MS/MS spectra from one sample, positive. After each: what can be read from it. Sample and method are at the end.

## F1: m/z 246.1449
Tall [over 25%]: 86.097 [C5H12N+], 100.076 [C5H10NO+], 101.060 [C5H9O2+], 116.071 [C5H10NO2+], 141.103 [C7H13N2O+], 166.086 [C9H12NO2+ (CH8N2O2 lost)], 184.043, 212.092, 230.048, 246.144 [C10H20N3O4+ (precursor)] | Medium [5 to 25%]: 83.049 [C5H7O+], 87.055 [C3H7N2O+], 104.071 [C4H10NO2+], 118.086 [C5H12NO2+], 132.102 [C6H14NO2+], 142.087 [C7H12NO2+], 182.118, 187.108 [C8H15N2O3+ (C2H5NO lost)], 188.092 [C8H14NO4+ (C2H6N2 lost)], 200.128, 228.123, 229.118 [C10H17N2O4+ (NH3 lost)]
Annotation?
Likely formula C10H19N3O4 ([M+H]+, ion C10H20N3O4+). (p = 0.92). RT = 0.6 min.
Candidates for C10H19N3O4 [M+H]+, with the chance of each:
- Asparaginyl-Isoleucine, CCC(C)C(NC(=O)C(N)CC(N)=O)C(=O)O, p=11%
- Asn-Leu, CC(C)CC(NC(=O)C(N)CC(N)=O)C(=O)O, p=5%
- none of these, p=84%

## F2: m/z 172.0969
Tall [over 25%]: 71.049 [C4H7O+], 81.070 [C6H9+ (C2H5NO3 lost)], 83.049 [C5H7O+ (C3H7NO2 lost)], 85.065 [C5H9O+ (C3H5NO2 lost)], 93.070 [C7H9+ (CH5NO3 lost)], 95.049 [C6H7O+ (C2H7NO2 lost)], 95.086 [C7H11+ (CH3NO3 lost)], 97.065 [C6H9O+ (C2H5NO2 lost)], 99.044 [C5H7O2+ (C3H7NO lost)], 99.080 [C6H11O+ (C2H3NO2 lost)], 100.112 [C6H14N+ (C2O3 lost)], 109.065 [C7H9O+ (CH5NO2 lost)], 111.081 [C7H11O+ (CH3NO2 lost)], 113.060 [C6H9O2+ (C2H5NO lost)], 126.092 [C7H12NO+ (CH2O2 lost)], 127.076 [C7H11O2+ (CH3NO lost)], 130.967, 148.977, 153.091, 155.070 [C8H11O3+ (NH3 lost)], 155.107, 172.097 [C8H14NO3+ (precursor)]
What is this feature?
Ion formula C8H14NO3+; adduct and structure open. (p = 1.00). RT = 0.6 min

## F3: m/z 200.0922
Tall [over 25%]: 154.086 [C8H12NO2+ (CH2O2 lost)], 155.070 [C8H11O3+ (CH3NO lost)] | Medium [5 to 25%]: 88.039 [C3H6NO2+], 93.070 [C7H9+], 95.049 [C6H7O+], 99.044 [C5H7O2+], 109.065 [C7H9O+ (C2H5NO3 lost)], 126.092 [C7H12NO+ (C2H2O3 lost)], 128.951, 131.975, 137.060 [C8H9O2+ (CH5NO2 lost)], 138.092 [C8H12NO+ (CH2O3 lost)], 139.076 [C8H11O2+ (CH3NO2 lost)], 141.055 [C7H9O3+ (C2H5NO lost)], 144.102 [C7H14NO2+ (C2O2 lost)], 155.090, 156.102 [C8H14NO2+ (CO2 lost)], 156.138, 166.086, 182.082 [C9H12NO3+ (H2O lost)], 183.066 [C9H11O4+ (NH3 lost)], 200.092 [C9H14NO4+ (precursor)]
Best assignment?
Ion formula C9H14NO4+; adduct and structure open. (p = 0.99). RT = 0.6 min

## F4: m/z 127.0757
Tall [over 25%]: 81.070 [C6H9+ (CH2O2 lost)], 85.029 [C4H5O2+ (C3H6 lost)], 111.044 [C6H7O2+ (CH4 lost)], 127.076 [C7H11O2+ (precursor)] | Medium [5 to 25%]: 55.018 [C3H3O+ (C4H8O lost)], 55.055 [C4H7+ (C3H4O2 lost)], 57.034 [C3H5O+ (C4H6O lost)], 67.055 [C5H7+ (C2H4O2 lost)], 71.049 [C4H7O+ (C3H4O lost)], 79.054 [C6H7+ (CH4O2 lost)], 81.034 [C5H5O+ (C2H6O lost)], 82.065, 82.073, 83.049 [C5H7O+ (C2H4O lost)], 85.065 [C5H9O+ (C2H2O lost)], 96.044, 100.076, 108.045, 109.029, 109.065 [C7H9O+ (H2O lost)], 110.060 | Short [up to 5%]: 100.024
Identity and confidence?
Ion formula C7H11O2+; adduct and structure open. (p = 1.00) Possibly an in-source product of F2. RT = 0.6 min

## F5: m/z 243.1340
Tall [over 25%]: 82.065 [C5H8N+], 84.045 [C4H6NO+], 86.097 [C5H12N+], 100.076 [C5H10NO+], 101.060 [C5H9O2+], 123.044 [C7H7O2+], 132.102 [C6H14NO2+], 197.129 [C10H17N2O2+ (CH2O2 lost)], 243.134 [C11H19N2O4+ (precursor)] | Medium [5 to 25%]: 70.065 [C4H8N+], 97.065 [C6H9O+], 108.045 [C6H6NO+], 111.044 [C6H7O2+], 122.060 [C7H8NO+], 126.092 [C7H12NO+], 127.076 [C7H11O2+], 129.066 [C5H9N2O2+], 142.050 [C6H8NO3+], 154.086 [C8H12NO2+ (C3H7NO2 lost)], 165.091 [C10H13O2+ (CH6N2O2 lost)], 198.113 [C10H16NO3+ (CH3NO lost)], 226.107 [C11H16NO4+ (NH3 lost)]
Best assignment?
Ion formula C11H19N2O4+; adduct and structure open. (p = 0.99). RT = 0.6 min

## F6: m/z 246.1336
Tall [over 25%]: 70.065 [C4H8N+], 86.097 [C5H12N+], 87.055, 100.076 [C5H10NO+], 101.060 [C5H9O2+], 104.053, 116.071 [C5H10NO2+], 132.029 [C4H6NO4+], 132.102 [C6H14NO2+], 141.103, 142.087 [C7H12NO2+], 166.087 [C9H12NO2+ (C2H8O3 lost)], 184.043, 184.097 [C9H14NO3+ (C2H6O2 lost)], 187.108, 188.092 [C8H14NO4+ (C3H6O lost)], 200.129 [C10H18NO3+ (CH2O2 lost)], 201.124, 212.092 [C10H14NO4+ (CH6O lost)], 229.118, 230.048, 246.134 [C11H20NO5+ (precursor)]
Identity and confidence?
Likely formula C11H19NO5 ([M+H]+, ion C11H20NO5+). Class: Carboxylic acids and derivatives. (p = 0.96). RT = 0.6 min

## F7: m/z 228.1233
Tall [over 25%]: 70.065 [C4H8N+], 228.123 [C11H18NO4+ (precursor)] | Medium [5 to 25%]: 84.045 [C4H6NO+], 113.964, 116.071 [C5H10NO2+], 133.032, 164.107 [C10H14NO+ (CH2O2 + H2O lost)], 182.118 [C10H16NO2+ (CH2O2 lost)], 196.098 [C10H14NO3+ (CH4O lost)] | Short [up to 5%]: 210.076, 210.113 [C11H16NO3+ (H2O lost)]
Best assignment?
Ion formula C11H18NO4+; adduct and structure open. (p = 1.00). RT = 0.6 min

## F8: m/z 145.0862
Tall [over 25%]: 81.070 [C6H9+ (CH2O2 + H2O lost)], 85.029 [C4H5O2+ (C3H8O lost)], 99.044 [C5H7O2+ (C2H6O lost)], 126.092, 127.076 [C7H11O2+ (H2O lost)] | Medium [5 to 25%]: 71.049 [C4H7O+ (C3H6O2 lost)], 79.054 [C6H7+ (CH6O3 lost)], 81.034 [C5H5O+ (C2H8O2 lost)], 85.065 [C5H9O+ (C2H4O2 lost)], 99.081 [C6H11O+ (CH2O2 lost)], 100.112, 109.065 [C7H9O+ (2 H2O lost)], 121.966, 127.039, 128.079 | Short [up to 5%]: 57.034 [C3H5O+ (C4H8O2 lost)], 67.055 [C5H7+ (C2H6O3 lost)], 83.049 [C5H7O+ (C2H6O2 lost)], 84.081, 98.097
Annotation?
Likely formula C7H12O3 ([M+H]+, ion C7H13O3+). (p = 0.96). RT = 0.6 min.
Candidates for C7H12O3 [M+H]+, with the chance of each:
- 3-(oxolan-2-yl)propanoic acid, O=C(O)CCC1CCCO1, p=6%
- 5-(2-hydroxypropyl)oxolan-2-one, CC(O)CC1CCC(=O)O1, p=4%
- none of these, p=90%

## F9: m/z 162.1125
Tall [over 25%]: 127.076 [C7H11O2+ (H2O + NH3 lost)] | Medium [5 to 25%]: 81.070 [C6H9+ (CH7NO3 lost)], 85.029 [C4H5O2+ (C3H11NO lost)], 99.081 [C6H11O+ (CH5NO2 lost)], 128.079, 139.983
Annotation?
Likely formula C7H12O3 ([M+NH4]+, ion C7H16NO3+). (p = 0.96). RT = 0.6 min

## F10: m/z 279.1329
Tall [over 25%]: 116.071 [C5H10NO2+], 136.076 [C8H10NO+], 279.134 [C14H19N2O4+ (precursor)] | Medium [5 to 25%]: 70.065 [C4H8N+], 72.081 [C4H10N+], 85.029 [C4H5O2+], 97.028, 101.060, 113.060, 117.074, 120.081 [C8H10N+], 130.066, 137.079, 143.071, 176.071, 234.112 [C13H16NO3+ (CH3NO lost)], 261.123, 262.107 [C14H16NO4+ (NH3 lost)] | Short [up to 5%]: 55.055, 91.054 [C7H7+], 119.049 [C8H7O+], 222.076
Which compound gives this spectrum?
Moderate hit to tyrosyl-proline, NC(Cc1ccc(O)cc1)C(=O)N1CCCC1C(=O)O; C14H18N2O4 as [M+H]+. The formula is firmer than the structure. RT = 0.6 min

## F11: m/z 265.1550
Tall [over 25%]: 265.155 [C14H21N2O3+ (precursor)] | Medium [5 to 25%]: 55.055 [C4H7+], 101.060 [C5H9O2+], 165.102 [C9H13N2O+], 166.087 [C9H12NO2+ (C5H9NO lost)] | Short [up to 5%]: 59.050 [C3H7O+], 83.049 [C5H7O+], 96.044 [C5H6NO+], 97.065 [C6H9O+], 122.072, 123.092 [C7H11N2+], 137.097 [C9H13O+], 148.076 [C9H10NO+], 166.106, 167.082 [C8H11N2O2+ (C6H10O lost)], 183.102 [C10H15O3+ (C4H6N2 lost)], 201.113, 202.050, 220.061, 230.045, 248.055, 248.128 [C14H18NO3+ (NH3 lost)]
Best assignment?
Ion formula C14H21N2O3+; adduct and structure open. (p = 0.99). RT = 0.6 min

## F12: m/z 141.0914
Tall [over 25%]: 97.065 [C6H9O+ (C2H4O lost)], 113.964 | Medium [5 to 25%]: 55.018 [C3H3O+ (C5H10O lost)], 56.943, 72.937, 90.948, 98.068, 131.975 | Short [up to 5%]: 141.091 [C8H13O2+ (precursor)]
Identity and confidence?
Ion formula C8H13O2+; adduct and structure open. (p = 1.00). RT = 0.7 min.
Candidates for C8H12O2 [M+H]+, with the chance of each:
- ethenyl hex-2-enoate, C=COC(=O)C=CCCC, p=23%
- 6-ethenoxyhex-1-en-3-one, C=COCCCC(=O)C=C, p=7%
- CCCC=CC(=O)CC=O (in silico), p=5%
- 5-oxooct-6-enal, CC=CC(=O)CCCC=O, p=4%
- ethenyl 4-methylpent-2-enoate, C=COC(=O)C=CC(C)C, p=4%
- none of these, p=57%

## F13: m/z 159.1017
Tall [over 25%]: 97.065 [C6H9O+ (C2H6O2 lost)], 113.964, 141.091 [C8H13O2+ (H2O lost)] | Medium [5 to 25%]: 55.935, 71.049 [C4H7O+ (C4H8O2 lost)], 72.937, 81.070 [C6H9+ (C2H6O3 lost)], 90.948, 95.086 [C7H11+ (CH2O2 + H2O lost)], 98.068, 100.076, 113.060 [C6H9O2+ (C2H6O lost)], 123.081 [C8H11O+ (2 H2O lost)], 128.951, 131.975, 141.055, 141.959 | Short [up to 5%]: 95.049 [C6H7O+ (C2H8O2 lost)], 135.946
What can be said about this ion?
Likely formula C8H14O3 ([M+H]+, ion C8H15O3+). (p = 0.95). RT = 0.7 min

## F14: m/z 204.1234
Tall [over 25%]: 60.045 [C2H6NO+], 86.097 [C5H12N+], 97.065 [C6H9O+], 100.076 [C5H10NO+], 108.045 [C6H6NO+ (C3H12O3 lost)], 109.065 [C7H9O+ (C2H9NO3 lost)], 123.081 [C8H11O+ (CH7NO3 lost)], 126.092 [C7H12NO+ (C2H6O3 lost)], 127.076 [C7H11O2+ (C2H7NO2 lost)], 144.102 [C7H14NO2+ (C2H4O2 lost)], 155.107, 186.113 [C9H16NO3+ (H2O lost)] | Medium [5 to 25%]: 55.018 [C3H3O+], 81.070 [C6H9+], 95.086 [C7H11+], 113.096 [C7H13O+ (C2H5NO3 lost)], 121.065 [C8H9O+ (CH9NO3 lost)], 125.060 [C7H9O2+ (C2H9NO2 lost)], 132.102 [C6H14NO2+ (C3H4O2 lost)], 151.076 [C9H11O2+ (2 H2O + NH3 lost)], 162.113 [C7H16NO3+ (C2H2O lost)], 169.086 [C9H13O3+ (H2O + NH3 lost)]
Best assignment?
Ion formula C9H18NO4+; adduct and structure open. (p = 0.97). RT = 0.7 min

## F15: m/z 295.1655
Tall [over 25%]: 101.060 [C5H9O2+], 295.165 [C15H23N2O4+ (precursor)] | Medium [5 to 25%]: 55.055 [C4H7+], 67.055 [C5H7+], 69.070 [C5H9+], 83.049 [C5H7O+], 84.081 [C5H10N+], 96.044 [C5H6NO+], 97.065 [C6H9O+], 120.081 [C8H10N+], 124.076 [C7H10NO+], 130.087 [C6H12NO2+], 149.108 [C9H13N2+], 177.103 [C10H13N2O+], 179.082 [C9H11N2O2+], 195.113 [C10H15N2O2+], 251.115 [C13H17NO4+•], 279.134 [C14H19N2O4+ (CH4 lost)] | Short [up to 5%]: 59.050 [C3H7O+], 79.054 [C6H7+], 85.029 [C4H5O2+], 95.086 [C7H11+]
Annotation?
Likely formula C15H22N2O4 ([M+H]+, ion C15H23N2O4+). (p = 0.84). RT = 0.7 min.
Candidates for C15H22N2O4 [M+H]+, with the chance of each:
- CCCCC=Cc1cn(C2CCC(CO)O2)c(=O)[nH]c1=O, p=15%
- CCC=C(CC)c1cn(C2CCC(CO)O2)c(=O)[nH]c1=O, p=4%
- CC(C)(C)C=Cc1cn(C2CCC(CO)O2)c(=O)[nH]c1=O, p=3%
- none of these, p=78%

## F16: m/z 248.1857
Tall [over 25%]: 85.065 [C5H9O+], 109.065 [C7H9O+], 127.076 [C7H11O2+], 149.096 [C10H13O+ (C2H13NO3 lost)], 155.107 [C9H15O2+ (C3H11NO2 lost)], 167.107 [C10H15O2+ (C2H11NO2 lost)], 185.118 [C10H17O3+ (C2H9NO lost)] | Medium [5 to 25%]: 86.097, 95.085 [C7H11+], 97.065 [C6H9O+], 101.060 [C5H9O2+], 104.053, 107.086 [C8H11+], 112.076, 116.071, 125.096 [C8H13O+], 142.087, 184.097, 188.092, 195.102, 224.928, 248.186 [C12H26NO4+ (precursor)]
Which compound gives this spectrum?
Ion formula C12H26NO4+; adduct and structure open. (p = 0.94). RT = 0.7 min

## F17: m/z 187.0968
Tall [over 25%]: 81.070 [C6H9+], 86.097, 95.086 [C7H11+ (C2H4O4 lost)], 99.081 [C6H11O+ (C3H4O3 lost)], 109.065 [C7H9O+ (C2H6O3 lost)], 123.081 [C8H11O+ (CH2O2 + H2O lost)], 127.076 [C7H11O2+ (C2H4O2 lost)], 141.091 [C8H13O2+ (CH2O2 lost)], 151.076 [C9H11O2+ (2 H2O lost)] | Medium [5 to 25%]: 55.935, 79.054 [C6H7+], 83.049 [C5H7O+], 85.029 [C4H5O2+], 97.065 [C6H9O+ (C3H6O3 lost)], 105.935, 119.975, 128.951, 132.102, 143.118, 163.940, 169.086 [C9H13O3+ (H2O lost)], 170.118
Which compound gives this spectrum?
Best formula C9H14O4 as [M+H]+; not identified further. RT = 0.7 min

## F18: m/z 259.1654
Tall [over 25%]: 86.097 [C5H12N+], 101.060 [C5H9O2+], 101.071 [C4H9N2O+], 132.102 [C6H14NO2+], 197.129 [C10H17N2O2+ (C2H6O2 lost)], 259.165 [C12H23N2O4+ (precursor)] | Medium [5 to 25%]: 55.055 [C4H7+], 74.097 [C4H12N+], 83.049 [C5H7O+], 84.045 [C4H6NO+], 99.044 [C5H7O2+], 100.076 [C5H10NO+], 129.066 [C5H9N2O2+], 198.113 [C10H16NO3+ (C2H7NO lost)], 242.150, 243.134 [C11H19N2O4+ (CH4 lost)] | Short [up to 5%]: 81.034 [C5H5O+], 95.049 [C6H7O+], 97.065 [C6H9O+], 116.071 [C5H10NO2+], 143.118 [C7H15N2O+], 216.124 [C10H18NO4+ (C2H5N lost)]
Which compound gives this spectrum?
Ion formula C12H23N2O4+; adduct and structure open. Class: Carboxylic acids and derivatives. (p = 0.99). RT = 0.8 min

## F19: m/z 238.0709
Tall [over 25%]: 89.060, 101.060 [C5H9O2+], 137.108, 138.055 [C7H8NO2+], 192.066 [C10H10NO3+ (CH2O2 lost)], 193.931, 238.071 [C11H12NO5+ (precursor)] | Medium [5 to 25%]: 55.055 [C4H7+], 59.050 [C3H7O+], 87.044 [C4H7O2+], 105.034 [C7H5O+], 133.086, 163.075 [C10H11O2+ (CHNO3 lost)], 164.071 [C9H10NO2+ (C2H2O3 lost)], 170.914, 185.902, 188.925, 192.102, 193.070, 194.082 [C10H12NO3+ (CO2 lost)], 211.941, 215.912
Best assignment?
Likely formula C11H11NO5 ([M+H]+, ion C11H12NO5+). (p = 0.95). RT = 0.8 min

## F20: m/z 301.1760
Tall [over 25%]: 301.176 [C14H25N2O5+ (precursor)] | Medium [5 to 25%]: 70.065 [C4H8N+], 72.081 [C4H10N+], 84.081 [C5H10N+], 86.097 [C5H12N+], 89.060 [C4H9O2+], 101.060 [C5H9O2+], 116.071 [C5H10NO2+], 126.092 [C7H12NO+], 133.086 [C6H13O3+], 144.102 [C7H14NO2+], 156.102 [C8H14NO2+], 158.117 [C8H16NO2+], 185.166 [C10H21N2O+], 205.134 [C12H17N2O+ (C2H8O4 lost)], 223.144 [C12H19N2O2+ (C2H6O3 lost)], 265.155 [C14H21N2O3+ (2 H2O lost)] | Short [up to 5%]: 87.044 [C4H7O2+], 141.055 [C7H9O3+], 184.097 [C9H14NO3+], 247.144 [C14H19N2O2+ (3 H2O lost)], 283.164
What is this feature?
Likely formula C14H24N2O5 ([M+H]+, ion C14H25N2O5+). (p = 0.74). RT = 0.8 min

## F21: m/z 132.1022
Tall [over 25%]: 72.937, 86.097 [C5H12N+ (CH2O2 lost)], 113.964 | Medium [5 to 25%]: 69.070 [C5H9+ (CH5NO2 lost)], 87.100, 90.948 | Short [up to 5%]: 71.049 [C4H7O+ (C2H7NO lost)], 85.065 [C5H9O+ (CH5NO lost)]
What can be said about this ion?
Likely formula C6H13NO2 ([M+H]+, ion C6H14NO2+). Class: Carboxylic acids and derivatives. (p = 0.97). RT = 0.8 min.
Candidates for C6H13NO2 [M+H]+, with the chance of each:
- Leucine, CC(C)CC(N)C(=O)O, p=22%
- Isoleucine, CCC(C)C(N)C(=O)O, p=12%
- Norleucine, CCCCC(N)C(=O)O, p=5%
- none of these, p=61%

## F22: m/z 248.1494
Tall [over 25%]: 81.070 [C6H9+], 85.065 [C5H9O+], 101.060 [C5H9O2+], 109.065 [C7H9O+], 112.076, 127.112 [C8H15O+], 149.096 [C10H13O+ (CH9NO4 lost)], 150.055 [C8H8NO2+ (C3H14O3 lost)], 155.107 [C9H15O2+ (C2H7NO3 lost)], 156.102 [C8H14NO2+ (C3H8O3 lost)], 167.107 [C10H15O2+ (CH7NO3 lost)], 185.118 [C10H17O3+ (CH5NO2 lost)], 195.102 [C11H15O3+ (2 H2O + NH3 lost)], 197.118, 213.113 [C11H17O4+ (H2O + NH3 lost)], 224.928, 230.104 | Medium [5 to 25%]: 95.085 [C7H11+], 107.086 [C8H11+], 121.102 [C9H13+], 125.096 [C8H13O+], 215.128
What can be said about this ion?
Ion formula C11H22NO5+; adduct and structure open. (p = 0.96). RT = 0.8 min

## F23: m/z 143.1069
Tall [over 25%]: 71.049 [C4H7O+ (C4H8O lost)], 85.065 [C5H9O+ (C3H6O lost)], 107.086 [C8H11+ (2 H2O lost)], 125.096 [C8H13O+ (H2O lost)] | Medium [5 to 25%]: 55.055 [C4H7+ (C4H8O2 lost)], 57.070 [C4H9+ (C4H6O2 lost)], 69.034 [C4H5O+ (C4H10O lost)], 69.070 [C5H9+ (C3H6O2 lost)], 73.065 [C4H9O+ (C4H6O lost)], 79.054 [C6H7+ (C2H8O2 lost)], 81.070 [C6H9+ (C2H6O2 lost)], 83.049 [C5H7O+ (C3H8O lost)], 83.086 [C6H11+ (C2H4O2 lost)], 84.960, 97.065 [C6H9O+ (C2H6O lost)], 97.101 [C7H13+ (CH2O2 lost)], 99.044 [C5H7O2+ (C3H8 lost)], 108.089, 143.107 [C8H15O2+ (precursor)] | Short [up to 5%]: 67.055 [C5H7+ (C3H8O2 lost)], 72.053, 126.100
Annotation?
Ion formula C8H15O2+; adduct and structure open. (p = 1.00). RT = 0.8 min

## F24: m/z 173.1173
Tall [over 25%]: 67.055 [C5H7+], 71.049 [C4H7O+], 81.070 [C6H9+ (C3H8O3 lost)], 85.065 [C5H9O+ (C4H8O2 lost)], 87.044 [C4H7O2+ (C5H10O lost)], 93.070 [C7H9+ (C2H8O3 lost)], 95.049 [C6H7O+ (C3H10O2 lost)], 95.086 [C7H11+ (C2H6O3 lost)], 97.029, 97.065 [C6H9O+ (C3H8O2 lost)], 99.044 [C5H7O2+ (C4H10O lost)], 100.112, 109.065 [C7H9O+ (C2H8O2 lost)], 109.101 [C8H13+ (CH2O2 + H2O lost)], 127.076 [C7H11O2+ (C2H6O lost)], 137.060, 149.941, 155.107 [C9H15O2+ (H2O lost)] | Medium [5 to 25%]: 111.081 [C7H11O+ (C2H6O2 lost)], 131.930, 137.097 [C9H13O+ (2 H2O lost)], 149.962
What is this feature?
Level 4: C9H17O3+. RT = 0.8 min

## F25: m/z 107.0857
Tall [over 25%]: 79.054 [C6H7+ (C2H4 lost)], 91.054 [C7H7+ (CH4 lost)], 105.070, 107.086 [C8H11+ (precursor)] | Medium [5 to 25%]: 65.039 [C5H5+ (C3H6 lost)], 67.055 [C5H7+ (C3H4 lost)], 80.050, 80.058, 86.006, 92.058, 95.049, 97.008 | Short [up to 5%]: 88.004
Which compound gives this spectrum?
Ion formula C8H11+; adduct and structure open. (p = 1.00). RT = 0.9 min.
Candidates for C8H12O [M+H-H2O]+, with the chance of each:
- 2,5-dimethylcyclohexa-2,4-dien-1-ol, CC1=CC=C(C)C(O)C1, p=7%
- 1,5-dimethylcyclohexa-2,4-dien-1-ol, CC1=CC=CC(C)(O)C1, p=6%
- 1,4-dimethylcyclohexa-2,4-dien-1-ol, CC1=CCC(C)(O)C=C1, p=5%
- none of these, p=82%

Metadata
Source: Homo sapiens
MS platform: Q Exactive
Study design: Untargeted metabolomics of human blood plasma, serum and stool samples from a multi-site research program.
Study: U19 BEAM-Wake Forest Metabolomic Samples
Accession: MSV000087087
